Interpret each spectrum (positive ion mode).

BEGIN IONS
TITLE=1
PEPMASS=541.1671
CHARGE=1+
59.0489 40 C3H7O+
117.0906 20 C6H13O2+
151.0761 5 C9H11O2+
170.9467 5
171.0057 5
193.0854 7 C11H13O3+
232.1337 4
259.1118 7 C19H15O+
260.1151 6
277.0678 42 C12H14NaO6+
301.1216 4 C21H17O2+
305.0948 5 C23H13O+
375.1406 38 C18H24NaO7+ (C8H6O4 lost)
417.3944 4
423.0416 4
425.0841 28 C20H18NaO9+ (C6H12O2 lost)
441.4910 4
541.1678 100 C26H30NaO11+ (precursor)
END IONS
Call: Ion C26H30NaO11+, likely [M+Na]+ of C26H30O11; structure open. Confidence 0.92. It comes off at 14.0 min.

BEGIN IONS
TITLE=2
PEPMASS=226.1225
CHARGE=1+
91.0539 100 C7H7+ (C8H9NO lost)
148.0755 6 C9H10NO+ (C6H6 lost)
181.1009 12 C14H13+ (CH3NO lost)
211.0576 4
226.1211 11 C15H16NO+ (precursor)
END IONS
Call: Composition C15H16NO+; not identified further. Confidence 1.00. It comes off at 14.4 min.

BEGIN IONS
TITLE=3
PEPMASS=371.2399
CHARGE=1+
187.0576 4 C6H12NaO5+ (C12H24O lost)
353.2296 36 C18H34NaO5+ (H2O lost)
354.2332 5
371.2401 100 C18H36NaO6+ (precursor)
END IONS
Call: Ion C18H36NaO6+, likely [M+Na]+ of C18H36O6; structure open. Confidence 0.98. It comes off at 14.1 min.

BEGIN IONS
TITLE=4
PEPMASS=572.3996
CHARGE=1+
59.0489 45 C3H7O+
103.0751 17 C5H11O2+
117.0910 7 C6H13O2+
131.0701 100 C6H11O3+
149.0227 3
END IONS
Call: Ion C27H58NO11+, likely [M+NH4]+ of C27H54O11; structure open. Confidence 0.99. It comes off at 14.5 min.
Candidates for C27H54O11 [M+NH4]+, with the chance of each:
- CC(O)COC(C)COC(C)COC(C)COC(C)COC(C)COC(C)COC(C)COC(C)C(=O)O (in silico) 10%
- CC(O)COC(C)COC(C)COC(C)C(=O)OC(C)COC(C)COC(C)COC(C)COC(C)CO 8%
- CC(O)COC(C)COC(C)COC(C)COC(C)COC(C)COC(C)COC(C)COCCC(=O)O 7%
- something else 75%

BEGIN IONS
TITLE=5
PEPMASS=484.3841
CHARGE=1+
69.0696 8 C5H9+
83.0852 8 C6H11+
87.0438 3
89.0593 96 C4H9O2+
97.1008 13 C7H13+
107.0698 9 C4H11O3+
111.1164 19 C8H15+
133.0856 100 C6H13O3+
151.0962 4 C6H15O4+
177.1118 19 C8H17O4+
195.1223 6 C8H19O5+
239.1483 7 C10H23O6+
283.1746 27 C12H27O7+
END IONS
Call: Ion C24H54NO8+, likely [M+NH4]+ of C24H50O8; structure open. Confidence 0.97. It comes off at 14.3 min.
Candidates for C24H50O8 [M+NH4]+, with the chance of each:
- OCCCCCCCCCCCCOCCOCCOCCOCCOCCOCCO 26%
- CCCCCCCCCCC(O)COCCOCCOCCOCCOCCOCCO 6%
- something else 68%

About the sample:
Mass spectrometer: Q Exactive
Run type: blank
Study: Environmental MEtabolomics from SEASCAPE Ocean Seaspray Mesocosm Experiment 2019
